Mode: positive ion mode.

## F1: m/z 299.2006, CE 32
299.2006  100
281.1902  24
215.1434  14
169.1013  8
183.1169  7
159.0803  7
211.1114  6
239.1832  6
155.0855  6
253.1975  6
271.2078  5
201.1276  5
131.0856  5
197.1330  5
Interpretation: The ion is C20H27O2+. May be an in-source fragment. Retention 731 s.
Fragment ions: 131.0856 C10H11+; 155.0855 C12H11+; 159.0803 C11H11O+; 169.1013 C13H13+; 183.1169 C14H15+; 197.1330 C15H17+; 201.1276 C14H17O+ (C6H10O lost); 211.1114 C15H15O+ (C5H12O lost); 215.1434 C15H19O+ (C5H8O lost); 281.1902 C20H25O+ (H2O lost); 299.2006 C20H27O2+ (precursor)

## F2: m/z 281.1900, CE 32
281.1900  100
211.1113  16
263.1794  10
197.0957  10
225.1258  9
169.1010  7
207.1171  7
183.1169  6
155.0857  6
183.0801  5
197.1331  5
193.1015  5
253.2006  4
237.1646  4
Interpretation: The ion is C20H25O+. Retention 731 s.
Fragment ions: 155.0857 C12H11+; 169.1010 C13H13+; 183.0801 C13H11O+ (C7H14 lost); 183.1169 C14H15+ (C6H10O lost); 193.1015 C15H13+ (C5H12O lost); 197.0957 C14H13O+ (C6H12 lost); 197.1331 C15H17+ (C5H8O lost); 207.1171 C16H15+ (C4H10O lost); 211.1113 C15H15O+ (C5H10 lost); 237.1646 C18H21+ (C2H4O lost); 263.1794 C20H23+ (H2O lost); 281.1900 C20H25O+ (precursor)

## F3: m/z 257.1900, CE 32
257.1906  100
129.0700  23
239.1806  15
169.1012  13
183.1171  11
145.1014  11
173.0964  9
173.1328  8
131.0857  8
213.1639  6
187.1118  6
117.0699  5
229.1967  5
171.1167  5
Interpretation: The ion is C18H25O+. Retention 731 s.
Fragment ions: 117.0699 C9H9+; 129.0700 C10H9+; 131.0857 C10H11+; 145.1014 C11H13+; 169.1012 C13H13+ (C5H12O lost); 171.1167 C13H15+ (C5H10O lost); 173.0964 C12H13O+ (C6H12 lost); 173.1328 C13H17+ (C5H8O lost); 183.1171 C14H15+ (C4H10O lost); 187.1118 C13H15O+ (C5H10 lost); 213.1639 C16H21+ (C2H4O lost); 257.1906 C18H25O+ (precursor)

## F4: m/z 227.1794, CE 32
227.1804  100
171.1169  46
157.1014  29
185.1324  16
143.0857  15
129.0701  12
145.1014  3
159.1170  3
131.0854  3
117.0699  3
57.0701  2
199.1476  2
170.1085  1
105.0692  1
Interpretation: The ion is C17H23+. Retention 732 s.
Fragment ions: 117.0699 C9H9+; 129.0701 C10H9+ (C7H14 lost); 131.0854 C10H11+ (C7H12 lost); 143.0857 C11H11+ (C6H12 lost); 145.1014 C11H13+ (C6H10 lost); 157.1014 C12H13+ (C5H10 lost); 159.1170 C12H15+ (C5H8 lost); 171.1169 C13H15+ (C4H8 lost); 185.1324 C14H17+ (C3H6 lost); 227.1804 C17H23+ (precursor)

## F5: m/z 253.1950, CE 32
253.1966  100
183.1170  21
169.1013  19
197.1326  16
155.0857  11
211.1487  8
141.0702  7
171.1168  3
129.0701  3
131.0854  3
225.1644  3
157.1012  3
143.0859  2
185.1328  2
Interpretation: The ion is C19H25+. Retention 732 s.
Fragment ions: 129.0701 C10H9+; 131.0854 C10H11+; 141.0702 C11H9+; 143.0859 C11H11+; 155.0857 C12H11+ (C7H14 lost); 157.1012 C12H13+ (C7H12 lost); 169.1013 C13H13+ (C6H12 lost); 171.1168 C13H15+ (C6H10 lost); 183.1170 C14H15+ (C5H10 lost); 185.1328 C14H17+ (C5H8 lost); 197.1326 C15H17+ (C4H8 lost); 211.1487 C16H19+ (C3H6 lost); 225.1644 C17H21+ (C2H4 lost); 253.1966 C19H25+ (precursor)

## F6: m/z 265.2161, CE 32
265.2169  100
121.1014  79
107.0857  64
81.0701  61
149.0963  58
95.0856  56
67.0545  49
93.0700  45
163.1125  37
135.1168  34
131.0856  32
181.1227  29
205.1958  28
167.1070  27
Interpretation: The ion is C17H29O2+. Likely class: Fatty Acyls. Retention 733 s.
Fragment ions: 67.0545 C5H7+; 81.0701 C6H9+; 93.0700 C7H9+; 95.0856 C7H11+; 107.0857 C8H11+; 121.1014 C9H13+; 131.0856 C10H11+; 135.1168 C10H15+; 149.0963 C10H13O+; 163.1125 C11H15O+; 167.1070 C10H15O2+ (C7H14 lost); 181.1227 C11H17O2+ (C6H12 lost); 205.1958 C15H25+ (C2H4O2 lost); 265.2169 C17H29O2+ (precursor)

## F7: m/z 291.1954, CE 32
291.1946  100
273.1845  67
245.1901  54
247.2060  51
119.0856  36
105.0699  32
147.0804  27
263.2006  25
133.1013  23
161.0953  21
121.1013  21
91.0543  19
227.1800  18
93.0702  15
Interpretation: The ion is C18H27O3+. Retention 733 s.
Fragment ions: 91.0543 C7H7+; 93.0702 C7H9+; 105.0699 C8H9+; 119.0856 C9H11+; 121.1013 C9H13+; 133.1013 C10H13+; 147.0804 C10H11O+; 161.0953 C11H13O+; 227.1800 C17H23+ (CH2O2 + H2O lost); 245.1901 C17H25O+ (CH2O2 lost); 247.2060 C17H27O+ (CO2 lost); 263.2006 C17H27O2+ (CO lost); 273.1845 C18H25O2+ (H2O lost); 291.1946 C18H27O3+ (precursor)

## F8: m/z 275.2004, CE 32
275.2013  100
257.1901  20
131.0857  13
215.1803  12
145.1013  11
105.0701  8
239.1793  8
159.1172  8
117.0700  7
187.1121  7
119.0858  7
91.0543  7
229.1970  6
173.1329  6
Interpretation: The ion is C18H27O2+. Retention 733 s.
Fragment ions: 91.0543 C7H7+; 105.0701 C8H9+; 117.0700 C9H9+; 119.0858 C9H11+; 131.0857 C10H11+; 145.1013 C11H13+; 159.1172 C12H15+; 173.1329 C13H17+; 187.1121 C13H15O+ (C5H12O lost); 215.1803 C16H23+ (C2H4O2 lost); 239.1793 C18H23+ (2 H2O lost); 257.1901 C18H25O+ (H2O lost); 275.2013 C18H27O2+ (precursor)

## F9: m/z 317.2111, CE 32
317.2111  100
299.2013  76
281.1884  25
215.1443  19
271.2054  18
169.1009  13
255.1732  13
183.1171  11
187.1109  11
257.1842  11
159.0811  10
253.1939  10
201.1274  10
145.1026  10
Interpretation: The ion is C20H29O3+. Retention 735 s.
Fragment ions: 159.0811 C11H11O+; 169.1009 C13H13+; 183.1171 C14H15+; 187.1109 C13H15O+; 201.1274 C14H17O+; 271.2054 C19H27O+ (CH2O2 lost); 299.2013 C20H27O2+ (H2O lost); 317.2111 C20H29O3+ (precursor)
Possible structures for C20H32O5 [M+H-2H2O]+ (probability): Prostaglandin E2, CCCCCC(O)C=CC1C(O)CC(=O)C1CC=CCCCC(=O)O (0.29); none of these (0.71)

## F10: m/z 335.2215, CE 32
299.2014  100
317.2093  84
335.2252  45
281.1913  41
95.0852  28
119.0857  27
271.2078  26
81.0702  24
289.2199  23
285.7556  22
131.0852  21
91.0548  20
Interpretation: The ion is C20H31O4+. Retention 735 s.
Fragment ions: 81.0702 C6H9+; 91.0548 C7H7+; 95.0852 C7H11+; 119.0857 C9H11+; 131.0852 C10H11+; 281.1913 C20H25O+ (3 H2O lost); 299.2014 C20H27O2+ (2 H2O lost); 335.2252 C20H31O4+ (precursor)

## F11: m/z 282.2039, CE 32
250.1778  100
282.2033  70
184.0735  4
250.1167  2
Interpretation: No confident match or formula. Retention 736 s.

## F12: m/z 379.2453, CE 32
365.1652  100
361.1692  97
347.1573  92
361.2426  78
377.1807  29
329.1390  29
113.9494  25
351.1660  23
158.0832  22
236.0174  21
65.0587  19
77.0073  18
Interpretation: Unknown. Retention 737 s.

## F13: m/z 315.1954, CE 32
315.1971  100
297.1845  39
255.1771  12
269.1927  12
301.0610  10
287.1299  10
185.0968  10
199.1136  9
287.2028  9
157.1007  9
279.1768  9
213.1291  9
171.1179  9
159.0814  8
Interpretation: The ion is C20H27O3+. Retention 737 s.
Fragment ions: 157.1007 C12H13+; 159.0814 C11H11O+; 171.1179 C13H15+; 185.0968 C13H13O+; 297.1845 C20H25O2+ (H2O lost); 315.1971 C20H27O3+ (precursor)

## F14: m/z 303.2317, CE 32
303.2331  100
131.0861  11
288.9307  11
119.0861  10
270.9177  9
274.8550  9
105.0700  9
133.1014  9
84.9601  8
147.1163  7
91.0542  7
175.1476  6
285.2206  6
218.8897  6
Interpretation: The ion is C20H31O2+. Retention 737 s.
Fragment ions: 91.0542 C7H7+; 105.0700 C8H9+; 119.0861 C9H11+; 131.0861 C10H11+; 133.1014 C10H13+; 147.1163 C11H15+; 175.1476 C13H19+; 285.2206 C20H29O+ (H2O lost); 303.2331 C20H31O2+ (precursor)

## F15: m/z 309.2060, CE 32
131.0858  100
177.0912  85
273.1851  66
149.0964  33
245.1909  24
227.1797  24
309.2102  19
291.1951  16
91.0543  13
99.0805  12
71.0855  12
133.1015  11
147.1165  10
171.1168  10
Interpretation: The ion is C18H29O4+. Retention 739 s.
Fragment ions: 71.0855 C5H11+; 91.0543 C7H7+; 99.0805 C6H11O+; 131.0858 C10H11+; 133.1015 C10H13+; 147.1165 C11H15+; 149.0964 C10H13O+; 177.0912 C11H13O2+; 227.1797 C17H23+ (CH6O4 lost); 245.1909 C17H25O+ (CH2O2 + H2O lost); 273.1851 C18H25O2+ (2 H2O lost); 291.1951 C18H27O3+ (H2O lost)

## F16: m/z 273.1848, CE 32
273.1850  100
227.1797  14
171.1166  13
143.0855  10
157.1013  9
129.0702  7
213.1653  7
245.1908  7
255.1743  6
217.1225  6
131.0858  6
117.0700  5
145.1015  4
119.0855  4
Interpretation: The ion is C18H25O2+. Retention 739 s.
Fragment ions: 117.0700 C9H9+; 119.0855 C9H11+; 129.0702 C10H9+; 131.0858 C10H11+; 143.0855 C11H11+; 145.1015 C11H13+; 157.1013 C12H13+; 171.1166 C13H15+; 217.1225 C14H17O2+ (C4H8 lost); 227.1797 C17H23+ (CH2O2 lost); 245.1908 C17H25O+ (CO lost); 255.1743 C18H23O+ (H2O lost); 273.1850 C18H25O2+ (precursor)

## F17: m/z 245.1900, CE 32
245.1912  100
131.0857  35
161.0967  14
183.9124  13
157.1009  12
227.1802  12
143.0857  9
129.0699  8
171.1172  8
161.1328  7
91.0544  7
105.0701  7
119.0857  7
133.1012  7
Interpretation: The ion is C17H25O+. Retention 739 s.
Fragment ions: 91.0544 C7H7+; 105.0701 C8H9+; 119.0857 C9H11+; 129.0699 C10H9+; 131.0857 C10H11+; 133.1012 C10H13+; 143.0857 C11H11+; 157.1009 C12H13+ (C5H12O lost); 161.0967 C11H13O+ (C6H12 lost); 161.1328 C12H17+ (C5H8O lost); 171.1172 C13H15+ (C4H10O lost); 227.1802 C17H23+ (H2O lost); 245.1912 C17H25O+ (precursor)

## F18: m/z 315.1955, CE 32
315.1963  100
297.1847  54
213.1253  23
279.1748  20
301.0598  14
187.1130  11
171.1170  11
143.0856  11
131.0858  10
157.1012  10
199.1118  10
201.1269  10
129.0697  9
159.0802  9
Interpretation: The ion is C20H27O3+. May be an in-source fragment. Retention 742 s.
Fragment ions: 129.0697 C10H9+; 131.0858 C10H11+; 143.0856 C11H11+; 157.1012 C12H13+; 159.0802 C11H11O+; 171.1170 C13H15+; 199.1118 C14H15O+; 201.1269 C14H17O+; 279.1748 C20H23O+ (2 H2O lost); 297.1847 C20H25O2+ (H2O lost); 315.1963 C20H27O3+ (precursor)

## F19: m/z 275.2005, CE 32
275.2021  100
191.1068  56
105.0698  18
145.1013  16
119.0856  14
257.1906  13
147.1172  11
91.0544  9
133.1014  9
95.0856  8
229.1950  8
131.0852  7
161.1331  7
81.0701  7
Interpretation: The ion is C18H27O2+. Retention 742 s.
Fragment ions: 81.0701 C6H9+; 91.0544 C7H7+; 95.0856 C7H11+; 105.0698 C8H9+; 119.0856 C9H11+; 131.0852 C10H11+; 133.1014 C10H13+; 145.1013 C11H13+; 147.1172 C11H15+; 161.1331 C12H17+; 191.1068 C12H15O2+ (C6H12 lost); 229.1950 C17H25+ (CH2O2 lost); 257.1906 C18H25O+ (H2O lost); 275.2021 C18H27O2+ (precursor)

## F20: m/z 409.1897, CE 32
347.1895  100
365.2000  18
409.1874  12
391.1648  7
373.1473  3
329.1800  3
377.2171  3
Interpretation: Not annotated. Retention 742 s.

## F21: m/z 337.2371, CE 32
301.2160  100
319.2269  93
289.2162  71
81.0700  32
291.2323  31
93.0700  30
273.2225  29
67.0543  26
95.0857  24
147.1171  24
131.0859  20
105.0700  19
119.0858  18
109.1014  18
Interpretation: The ion is C20H33O4+. Retention 743 s.
Fragment ions: 67.0543 C5H7+; 81.0700 C6H9+; 93.0700 C7H9+; 95.0857 C7H11+; 105.0700 C8H9+; 109.1014 C8H13+; 119.0858 C9H11+; 131.0859 C10H11+; 147.1171 C11H15+; 273.2225 C19H29O+ (CH2O2 + H2O lost); 289.2162 C19H29O2+ (CH4O2 lost); 291.2323 C19H31O2+ (CH2O2 lost); 301.2160 C20H29O2+ (2 H2O lost); 319.2269 C20H31O3+ (H2O lost)

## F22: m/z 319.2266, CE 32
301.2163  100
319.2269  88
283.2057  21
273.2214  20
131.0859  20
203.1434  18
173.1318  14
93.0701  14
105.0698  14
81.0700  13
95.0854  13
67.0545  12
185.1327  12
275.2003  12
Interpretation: The ion is C20H31O3+. Retention 743 s.
Fragment ions: 67.0545 C5H7+; 81.0700 C6H9+; 93.0701 C7H9+; 95.0854 C7H11+; 105.0698 C8H9+; 131.0859 C10H11+; 173.1318 C13H17+; 185.1327 C14H17+; 203.1434 C14H19O+; 273.2214 C19H29O+ (CH2O2 lost); 275.2003 C18H27O2+ (C2H4O lost); 283.2057 C20H27O+ (2 H2O lost); 301.2163 C20H29O2+ (H2O lost); 319.2269 C20H31O3+ (precursor)

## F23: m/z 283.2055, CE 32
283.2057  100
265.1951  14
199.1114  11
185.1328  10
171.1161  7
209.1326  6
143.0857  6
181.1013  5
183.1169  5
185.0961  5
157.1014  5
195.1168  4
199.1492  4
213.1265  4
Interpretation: The ion is C20H27O+. Retention 743 s.
Fragment ions: 143.0857 C11H11+; 157.1014 C12H13+; 171.1161 C13H15+; 181.1013 C14H13+; 183.1169 C14H15+; 185.0961 C13H13O+ (C7H14 lost); 185.1328 C14H17+ (C6H10O lost); 195.1168 C15H15+ (C5H12O lost); 199.1114 C14H15O+ (C6H12 lost); 199.1492 C15H19+ (C5H8O lost); 209.1326 C16H17+ (C4H10O lost); 265.1951 C20H25+ (H2O lost); 283.2057 C20H27O+ (precursor)

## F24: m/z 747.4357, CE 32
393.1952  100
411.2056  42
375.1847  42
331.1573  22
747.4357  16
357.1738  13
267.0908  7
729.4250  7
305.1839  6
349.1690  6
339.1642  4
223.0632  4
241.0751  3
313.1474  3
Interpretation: Unassigned. Retention 744 s.

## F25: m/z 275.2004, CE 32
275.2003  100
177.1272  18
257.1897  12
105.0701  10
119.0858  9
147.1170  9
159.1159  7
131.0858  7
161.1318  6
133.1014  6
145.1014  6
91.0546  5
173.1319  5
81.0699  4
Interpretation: The ion is C18H27O2+. Likely class: Fatty Acyls. Retention 745 s.
Fragment ions: 81.0699 C6H9+; 91.0546 C7H7+; 105.0701 C8H9+; 119.0858 C9H11+; 131.0858 C10H11+; 133.1014 C10H13+; 145.1014 C11H13+; 147.1170 C11H15+; 161.1318 C12H17+; 173.1319 C13H17+; 177.1272 C12H17O+ (C6H10O lost); 257.1897 C18H25O+ (H2O lost); 275.2003 C18H27O2+ (precursor)

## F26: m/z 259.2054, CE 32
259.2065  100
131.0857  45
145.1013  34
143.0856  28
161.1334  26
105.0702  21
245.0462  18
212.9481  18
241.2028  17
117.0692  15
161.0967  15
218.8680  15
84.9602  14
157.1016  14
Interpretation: The ion is C18H27O+. Retention 746 s.
Fragment ions: 105.0702 C8H9+; 117.0692 C9H9+; 131.0857 C10H11+; 143.0856 C11H11+; 145.1013 C11H13+; 157.1016 C12H13+; 161.0967 C11H13O+ (C7H14 lost); 161.1334 C12H17+ (C6H10O lost); 259.2065 C18H27O+ (precursor)

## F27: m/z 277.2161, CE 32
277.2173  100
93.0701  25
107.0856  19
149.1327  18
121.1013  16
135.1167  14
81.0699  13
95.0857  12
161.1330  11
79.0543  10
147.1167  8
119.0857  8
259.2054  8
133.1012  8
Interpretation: The ion is C18H29O2+. Retention 748 s.
Fragment ions: 79.0543 C6H7+; 81.0699 C6H9+; 93.0701 C7H9+; 95.0857 C7H11+; 107.0856 C8H11+; 119.0857 C9H11+; 121.1013 C9H13+; 133.1012 C10H13+; 135.1167 C10H15+; 147.1167 C11H15+; 149.1327 C11H17+; 161.1330 C12H17+; 259.2054 C18H27O+ (H2O lost); 277.2173 C18H29O2+ (precursor)

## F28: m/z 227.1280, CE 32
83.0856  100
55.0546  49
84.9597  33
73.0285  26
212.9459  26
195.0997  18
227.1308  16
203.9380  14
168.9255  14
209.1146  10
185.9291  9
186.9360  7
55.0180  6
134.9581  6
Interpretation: Likely formula C12H18O4 ([M+H]+, ion C12H19O4+). Retention 748 s.
Fragment ions: 55.0180 C3H3O+; 55.0546 C4H7+; 73.0285 C3H5O2+; 83.0856 C6H11+
Possible structures for C12H18O4 [M+H]+ (probability): 1,6-Bis(acryloyloxy)hexane, C=CC(=O)OCCCCCCOC(=O)C=C (0.29); (3-methyl-5-prop-2-enoyloxypentyl) prop-2-enoate, C=CC(=O)OCCC(C)CCOC(=O)C=C (0.06); none of these (0.65)

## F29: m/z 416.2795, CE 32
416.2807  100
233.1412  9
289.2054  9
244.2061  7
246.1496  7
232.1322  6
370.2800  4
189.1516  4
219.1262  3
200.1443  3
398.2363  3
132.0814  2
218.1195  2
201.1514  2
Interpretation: The ion is C25H38NO4+. Retention 749 s.
Fragment ions: 132.0814 C9H10N+; 189.1516 C13H19N+•; 200.1443 C14H18N+; 201.1514 C14H19N+•; 219.1262 C13H17NO2+•; 233.1412 C14H19NO2+•; 244.2061 C17H26N+; 246.1496 C15H20NO2+; 416.2807 C25H38NO4+ (precursor)

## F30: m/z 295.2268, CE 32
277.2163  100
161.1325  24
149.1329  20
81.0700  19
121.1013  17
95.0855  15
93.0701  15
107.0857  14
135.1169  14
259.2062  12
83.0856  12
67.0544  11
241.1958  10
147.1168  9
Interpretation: The ion is C18H31O3+. Retention 749 s.
Fragment ions: 67.0544 C5H7+; 81.0700 C6H9+; 83.0856 C6H11+; 93.0701 C7H9+; 95.0855 C7H11+; 107.0857 C8H11+; 121.1013 C9H13+; 135.1169 C10H15+; 147.1168 C11H15+; 149.1329 C11H17+; 161.1325 C12H17+; 241.1958 C18H25+ (3 H2O lost); 259.2062 C18H27O+ (2 H2O lost); 277.2163 C18H29O2+ (H2O lost)

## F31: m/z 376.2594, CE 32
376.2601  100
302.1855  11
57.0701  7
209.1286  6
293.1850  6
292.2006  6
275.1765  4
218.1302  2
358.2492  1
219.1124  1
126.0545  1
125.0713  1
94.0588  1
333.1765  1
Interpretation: The ion is C21H34N3O3+. Likely class: Benzene and substituted derivatives. Retention 749 s.
Fragment ions: 57.0701 C4H9+; 125.0713 C6H9N2O+; 126.0545 C6H8NO2+; 209.1286 C11H17N2O2+; 218.1302 C14H18O2+•; 219.1124 C12H15N2O2+; 275.1765 C16H23N2O2+; 302.1855 C17H24N3O2+ (C4H10O lost); 358.2492 C21H32N3O2+ (H2O lost); 376.2601 C21H34N3O3+ (precursor)

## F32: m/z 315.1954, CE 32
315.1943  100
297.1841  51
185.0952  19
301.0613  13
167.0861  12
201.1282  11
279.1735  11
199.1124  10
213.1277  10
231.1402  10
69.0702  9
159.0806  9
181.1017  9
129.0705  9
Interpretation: The ion is C20H27O3+. Retention 751 s.
Fragment ions: 69.0702 C5H9+; 129.0705 C10H9+; 159.0806 C11H11O+; 167.0861 C13H11+; 181.1017 C14H13+; 199.1124 C14H15O+; 201.1282 C14H17O+; 213.1277 C15H17O+; 297.1841 C20H25O2+ (H2O lost); 315.1943 C20H27O3+ (precursor)
Possible structures for C20H28O4 [M+H-H2O]+ (probability): PGB3 (LMFA03010141), CCC=CCC(O)C=CC1=C(CC=CCCCC(=O)O)C(=O)CC1 (0.15); Delta(12)-prostaglandin J3, CCC=CCC(O)CC=C1C(=O)C=CC1CC=CCCCC(=O)O (0.06); none of these (0.79)

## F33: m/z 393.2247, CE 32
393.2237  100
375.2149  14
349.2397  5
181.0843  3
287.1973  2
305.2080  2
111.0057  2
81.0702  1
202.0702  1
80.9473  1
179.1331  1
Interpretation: Likely formula C20H34O6 ([M+Na]+, ion C20H34NaO6+). Retention 756 s.
Fragment ions: 81.0702 C6H9+; 111.0057 C3H4NaO3+; 181.0843 C8H14NaO3+; 287.1973 C17H28NaO2+; 305.2080 C17H30NaO3+ (C3H4O3 lost); 375.2149 C20H32NaO5+ (H2O lost); 393.2237 C20H34NaO6+ (precursor)
Possible structures for C20H34O6 [M+Na]+ (probability): CC1CCCC2(C)OC2CCOC(=O)CC(O)C(C)(C)C(=O)C(C)C1O (0.19); Platenolide II, CCC1CC(C)C(O)C=CC=CCC(C)OC(=O)CC(O)C(OC)C1O (0.15); CC1CC2OC2(C)CCCC(C)C(O)CC(=O)C(C)(C)C(O)CC(=O)O1 (0.09); none of these (0.57)

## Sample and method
Mass spectrometer: Thermo Q Exactive HF-X Orbitrap
Preparation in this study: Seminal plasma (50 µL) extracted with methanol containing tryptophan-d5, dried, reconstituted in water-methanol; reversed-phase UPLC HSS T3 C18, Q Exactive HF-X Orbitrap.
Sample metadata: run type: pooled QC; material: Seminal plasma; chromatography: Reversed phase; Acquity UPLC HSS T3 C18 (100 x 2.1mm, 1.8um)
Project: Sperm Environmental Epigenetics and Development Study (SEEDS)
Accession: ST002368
